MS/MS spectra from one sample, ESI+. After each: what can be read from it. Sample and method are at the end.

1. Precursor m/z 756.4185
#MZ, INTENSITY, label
95.0490, 211, C6H7O+
97.0649, 115, C6H9O+
111.0804, 106, C7H11O+
123.0802, 78, C8H11O+
133.1011, 56, C10H13+
137.0961, 78, C9H13O+
145.1008, 82, C11H13+
147.1167, 85, C11H15+
159.1170, 69, C12H15+
161.0961, 148, C11H13O+
171.1171, 57, C13H15+
175.1118, 87, C12H15O+
184.0735, 275, 
189.1272, 112, C13H17O+
231.1019, 58, C14H15O3+
265.1951, 68, 
403.2626, 56, 
421.2732, 60, 
445.2743, 62, 
463.2845, 349, 
481.2947, 1000, 
499.3059, 279, C30H43O6+
Call: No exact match. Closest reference: Cucurbitacin B 2-O-beta-D-glucoside, CC(=O)OC(C)(C)C=CC(=O)C(C)(O)C1C(O)CC2(C)C3CC=C4C(CC(OC5OC(CO)C(O)C(O)C5O)C(=O)C4(C)C)C3(C)C(=O)CC12C ([M+NH4]+ 738.4059), shifted by +18.0106 (+H2O). 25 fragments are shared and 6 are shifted. That gives C38H62NO14+. The formula is firmer than the structure. Elutes at 3.5 min.

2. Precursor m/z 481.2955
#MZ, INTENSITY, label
93.0701, 84, C7H9+
95.0491, 659, C6H7O+
95.0854, 69, C7H11+
97.0648, 203, C6H9O+
105.0699, 85, C8H9+
107.0856, 76, C8H11+
109.1010, 70, C8H13+
111.0805, 169, C7H11O+
135.0807, 85, C9H11O+
137.0961, 62, C9H13O+
145.1012, 168, C11H13+
147.1166, 277, C11H15+
149.0964, 54, C10H13O+
159.1169, 214, C12H15+
161.0963, 79, C11H13O+
175.1123, 88, C12H15O+
189.1271, 286, C13H17O+
197.1341, 62, 
217.1216, 59, C14H17O2+
265.1952, 81, C20H25+
463.2855, 187, C30H39O4+
481.2956, 1000, precursor
Call: Composition C30H41O5+; not identified further. Likely class: Steroids and steroid derivatives. (p = 1.00). Elutes at 3.5 min.

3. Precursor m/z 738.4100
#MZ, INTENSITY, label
95.0492, 238, C6H7O+
97.0649, 179, C6H9O+
111.0805, 135, C7H11O+
123.0803, 83, C8H11O+
135.0803, 66, C9H11O+
137.0961, 80, C9H13O+
139.0755, 83, C8H11O2+
147.1170, 84, C11H15+
149.0965, 66, C10H13O+
159.1168, 84, C12H15+
161.0964, 164, C11H13O+
171.1168, 74, C13H15+
175.1118, 93, C12H15O+
187.1116, 70, C13H15O+
189.1275, 142, C13H17O+
241.1588, 78, C17H21O+
325.2164, 71, C22H29O2+
421.2744, 68, C28H37O3+
445.2727, 79, 
463.2845, 405, 
481.2950, 1000, C30H41O5+
499.3049, 175, 
Call: Level 2: Cucurbitacin B 2-O-beta-D-glucoside | C38H56O13 | [M+NH4]+ | CC(=O)OC(C)(C)C=CC(=O)C(C)(O)C1C(O)CC2(C)C3CC=C4C(CC(OC5OC(CO)C(O)C(O)C5O)C(=O)C4(C)C)C3(C)C(=O)CC12C Isomers are not excluded. (Steroids and steroid derivatives). Elutes at 3.6 min.

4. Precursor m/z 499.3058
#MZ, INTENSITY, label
95.0492, 1000, C6H7O+
97.0649, 912, C6H9O+
105.0699, 293, C8H9+
107.0856, 258, C8H11+
111.0805, 634, C7H11O+
119.0855, 196, C9H11+
123.0803, 199, C8H11O+
133.1012, 224, C10H13+
145.1014, 300, C11H13+
147.1170, 301, C11H15+
151.1117, 219, C10H15O+
157.1015, 202, C12H13+
159.1173, 311, C12H15+
161.0962, 706, C11H13O+
161.1325, 199, C12H17+
171.1165, 282, C13H15+
175.1125, 275, C12H15O+
187.1119, 238, C13H15O+
189.1278, 532, C13H17O+
241.1590, 198, C17H21O+
463.2848, 533, C30H39O4+
481.2946, 557, C30H41O5+
Call: Composition C30H43O6+; not identified further. Likely class: Steroids and steroid derivatives. (p = 1.00). Elutes at 3.6 min.

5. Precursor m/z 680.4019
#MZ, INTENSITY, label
97.0648, 221, C6H9O+
107.0854, 322, C8H11+
111.0804, 613, C7H11O+
113.0603, 255, C6H9O2+
121.1012, 214, C9H13+
123.0801, 353, C8H11O+
135.0804, 283, C9H11O+
139.0753, 354, C8H11O2+
145.1012, 395, C11H13+
147.1169, 700, C11H15+
149.0964, 331, C10H13O+
157.1014, 307, C12H13+
159.1172, 348, C12H15+
171.1171, 392, C13H15+
175.1116, 227, C12H15O+
187.1122, 367, C13H15O+
189.1272, 752, C13H17O+
241.1585, 217, C17H21O+
405.2800, 288, 
447.2894, 295, 
465.2999, 1000, 
483.3115, 881, C30H43O5+
Call: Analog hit: arvenin III | CC(C)(O)C=CC(=O)C(C)(O)C1C(O)CC2(C)C3CC=C4C(CC(OC5OC(CO)C(O)C(O)C5O)C(=O)C4(C)C)C3(C)C(=O)CC12C | [M+NH4]+ | delta -15.9949 | -O. 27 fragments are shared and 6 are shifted. That gives C36H54O11 ([M+NH4]+). The scaffold is a hypothesis. Elutes at 3.6 min.

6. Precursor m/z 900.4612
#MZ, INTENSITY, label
85.0284, 79, C4H5O2+
95.0492, 138, C6H7O+
97.0648, 69, C6H9O+
111.0805, 58, C7H11O+
119.0856, 51, C9H11+
127.0392, 76, C6H7O3+
137.0967, 61, C9H13O+
145.0493, 155, C6H9O4+
145.1011, 50, C11H13+
147.1174, 64, C11H15+
159.1173, 86, C12H15+
161.1321, 58, C12H17+
163.0605, 92, C6H11O5+
175.1115, 60, C12H15O+
189.1271, 68, C13H17O+
199.1482, 51, C15H19+
307.2034, 60, 
421.2739, 55, C28H37O3+
445.2706, 59, 
463.2846, 457, C30H39O4+
481.2949, 1000, C30H41O5+
499.3069, 271, C30H43O6+
Call: Ion C44H70NO18+, likely [M+NH4]+ of C44H66O18; structure open. Likely class: Steroids and steroid derivatives. (p = 0.94). Elutes at 3.6 min.
Chance of each structure for C44H66O18 [M+NH4]+: CC(=O)OC(C)(C)C=CC(=O)C(C)(O)C1C(O)CC2(C)C3CC=C4C(CC(OC5OC(CO)C(O)C(O)C5OC5OC(CO)C(O)C(O)C5O)C(=O)C4(C)C)C3(C)C(=O)CC12C (in silico): 6%; CC(=O)OC(C)(C)C=CC(=O)C(C)(O)C1C(O)CC2(C)C3CC=C4C(CC(OC5OC(CO)C(OC6OC(CO)C(O)C(O)C6O)C(O)C5O)C(=O)C4(C)C)C3(C)C(=O)CC12C (in silico): 4%; other: 90%

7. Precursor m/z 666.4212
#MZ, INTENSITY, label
83.0856, 522, C6H11+
85.0649, 171, C5H9O+
95.0855, 116, C7H11+
107.0858, 145, C8H11+
109.1014, 208, C8H13+
121.1008, 115, C9H13+
125.0963, 66, C8H13O+
135.0807, 220, C9H11O+
137.0959, 161, C9H13O+
161.1329, 138, C12H17+
173.1326, 70, C13H17+
187.1120, 157, C13H15O+
189.1274, 127, C13H17O+
221.1534, 170, C14H21O2+
309.2198, 226, 
327.2322, 204, C22H31O2+
351.2323, 252, C24H31O2+
369.2424, 1000, C24H33O3+
387.2526, 189, C24H35O4+
465.2646, 171, 
495.2728, 257, 
531.2935, 163, 
Call: Ion C36H60NO10+, likely [M+NH4]+ of C36H56O10; structure open. Likely class: Steroids and steroid derivatives. (p = 0.98). Elutes at 3.6 min.

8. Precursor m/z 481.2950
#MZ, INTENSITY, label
95.0492, 768, C6H7O+
97.0649, 220, C6H9O+
105.0698, 133, C8H9+
107.0853, 179, C8H11+
109.1013, 112, C8H13+
111.0805, 109, C7H11O+
119.0857, 99, C9H11+
123.0806, 152, C8H11O+
145.1014, 155, C11H13+
147.1169, 314, C11H15+
157.1016, 50, C12H13+
159.1176, 134, C12H15+
161.1326, 98, C12H17+
171.1165, 170, C13H15+
175.1119, 120, C12H15O+
187.1119, 52, C13H15O+
189.1277, 280, C13H17O+
265.1947, 59, C20H25+
307.2047, 53, C22H27O+
445.2711, 53, 
463.2846, 219, C30H39O4+
481.2952, 1000, precursor
Call: Composition C30H41O5+; not identified further. Likely class: Steroids and steroid derivatives. (p = 1.00). Elutes at 3.6 min.

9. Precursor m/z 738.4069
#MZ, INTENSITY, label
95.0492, 250, C6H7O+
97.0648, 178, C6H9O+
111.0804, 147, C7H11O+
123.0804, 84, C8H11O+
137.0961, 75, C9H13O+
139.0752, 77, C8H11O2+
145.1012, 82, C11H13+
147.1167, 82, C11H15+
159.1169, 86, C12H15+
161.0961, 169, C11H13O+
171.1169, 67, C13H15+
175.1117, 91, C12H15O+
189.1273, 143, C13H17O+
231.1018, 64, C14H15O3+
241.1586, 85, C17H21O+
265.1949, 64, C20H25+
325.2158, 72, C22H29O2+
421.2729, 79, C28H37O3+
445.2738, 80, 
463.2843, 418, 
481.2949, 1000, C30H41O5+
499.3052, 195, 
Call: Level 2: Cucurbitacin B 2-O-beta-D-glucoside | C38H56O13 | [M+NH4]+ | CC(=O)OC(C)(C)C=CC(=O)C(C)(O)C1C(O)CC2(C)C3CC=C4C(CC(OC5OC(CO)C(O)C(O)C5O)C(=O)C4(C)C)C3(C)C(=O)CC12C No standard was run, so an isomer is possible. Belongs to Steroids and steroid derivatives. Elutes at 3.7 min.

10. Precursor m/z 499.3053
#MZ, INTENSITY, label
95.0492, 1000, C6H7O+
97.0648, 881, C6H9O+
105.0699, 292, C8H9+
107.0855, 282, C8H11+
109.1013, 200, C8H13+
111.0805, 558, C7H11O+
119.0857, 240, C9H11+
123.0805, 207, C8H11O+
133.1011, 263, C10H13+
135.0802, 204, C9H11O+
137.0960, 219, C9H13O+
145.1011, 299, C11H13+
147.1168, 345, C11H15+
159.1169, 263, C12H15+
161.0962, 603, C11H13O+
171.1168, 308, C13H15+
175.1117, 265, C12H15O+
187.1120, 226, C13H15O+
189.1275, 444, C13H17O+
265.1950, 203, C20H25+
463.2846, 336, C30H39O4+
481.2948, 574, C30H41O5+
Call: Composition C30H43O6+; not identified further. Likely class: Steroids and steroid derivatives. (p = 1.00). Elutes at 3.7 min.

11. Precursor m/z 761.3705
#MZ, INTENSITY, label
91.9143, 48, 
184.0737, 61, 
351.1420, 58, C16H24NaO7+
419.7993, 57, 
506.2272, 56, 
547.7314, 50, 
581.7573, 53, 
683.3400, 267, 
701.3513, 1000, C36H54NaO12+
761.3741, 651, precursor
Call: Ion C38H58NaO14+, likely [M+Na]+ of C38H58O14; structure open. Likely class: Steroids and steroid derivatives. (p = 0.97). Elutes at 3.7 min.
Chance of each structure for C38H58O14 [M+Na]+: CC(=O)OC(C)(C)C=CC(=O)C(C)(O)C1C(O)CC2(C)C3C(O)C=C4C(CC(OC5OC(CO)C(O)C(O)C5O)C(O)C4(C)C)C3(C)C(=O)CC12C (in silico): 10%; other: 90%

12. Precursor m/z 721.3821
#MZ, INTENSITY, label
95.0492, 352, C6H7O+
97.0649, 325, C6H9O+
107.0854, 96, C8H11+
111.0808, 187, C7H11O+
119.0854, 86, C9H11+
123.0802, 96, C8H11O+
133.1012, 126, C10H13+
137.0965, 87, C9H13O+
139.0754, 97, C8H11O2+
147.1165, 104, C11H15+
159.1166, 172, C12H15+
161.0964, 291, C11H13O+
171.1171, 88, C13H15+
175.1112, 86, C12H15O+
185.1326, 91, C14H17+
189.1269, 168, C13H17O+
325.2159, 88, C22H29O2+
421.2743, 142, C28H37O3+
445.2732, 123, 
463.2847, 432, C30H39O4+
481.2945, 1000, C30H41O5+
499.3063, 118, C30H43O6+
Call: Putatively Cucurbitacin B 2-O-beta-D-glucoside (C38H56O13, [M+H]+): O=C(C=CC(C)(C)OC(C)=O)C(C)(O)C1C(O)CC2(C)C3CC=C4C(CC(OC5OC(CO)C(O)C(O)C5O)C(=O)C4(C)C)C3(C)C(=O)CC12C Isomers are not excluded. Belongs to Lipids and lipid-like molecules > Steroids and steroid derivatives. Elutes at 3.7 min.

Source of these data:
Species: Cucumis melo
Mass spectrometer: Q Exactive
Material: root, start section
Time: 5 days
Data set: bacterized roots
Tags: Bacterized melon roots
Repository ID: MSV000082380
